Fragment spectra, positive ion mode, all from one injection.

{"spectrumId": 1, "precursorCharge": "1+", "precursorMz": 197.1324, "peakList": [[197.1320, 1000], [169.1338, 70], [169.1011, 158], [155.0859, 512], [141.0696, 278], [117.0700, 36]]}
Fragments: 169.1011 C13H13+, 155.0859 C12H11+, 141.0696 C11H9+, 117.0700 C9H9+. The ion is C15H17+. Retention 255 s.

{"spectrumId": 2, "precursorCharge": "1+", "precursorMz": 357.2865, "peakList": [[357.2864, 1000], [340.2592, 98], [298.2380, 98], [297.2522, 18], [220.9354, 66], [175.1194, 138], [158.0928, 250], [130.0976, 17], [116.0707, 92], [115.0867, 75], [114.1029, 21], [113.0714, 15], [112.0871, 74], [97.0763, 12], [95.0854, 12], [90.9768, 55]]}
Assigned ions: 340.2592 C18H34N3O3+, 298.2380 C17H32NO3+, 175.1194 C6H15N4O2+, 158.0928 C6H12N3O2+. [M+H]+ of C18H36N4O3. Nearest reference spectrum Arg-C12:0, CCCCCCCCCCCC(=O)NC(CCCNC(=N)N)C(=O)O; the fit is partial, so an isomer is as likely. Branching and double-bond position are not determined by this spectrum. Compound class: Organic acids and derivatives / Carboxylic acids and derivatives. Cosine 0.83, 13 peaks. Retention 256 s.

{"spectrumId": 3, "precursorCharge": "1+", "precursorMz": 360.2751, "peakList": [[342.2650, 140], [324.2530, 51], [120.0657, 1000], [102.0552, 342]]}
Likely formula C19H37NO5 ([M+H]+, ion C19H38NO5+). Likely class: Carboxylic acids and derivatives. Retention 257 s.
Candidates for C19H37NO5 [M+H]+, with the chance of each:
  CC(O)C(NC(=O)CCCCCCCCCCCCCCO)C(=O)O (in silico) 9%
  CCCCCCCCCCCCC(O)CC(=O)NC(C(=O)O)C(C)O (in silico) 5%
  4-hydroxy-2-(3-hydroxypentadecanoylamino)butanoic acid, CCCCCCCCCCCCC(O)CC(=O)NC(CCO)C(=O)O (in silico) 3%
  something else 83%

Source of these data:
The study covers: Pseudomonas, Bacillus
Acquired on: Q Exactive
Medium: LB
Time: 96 hours
Study: Pseud Bac timecourse
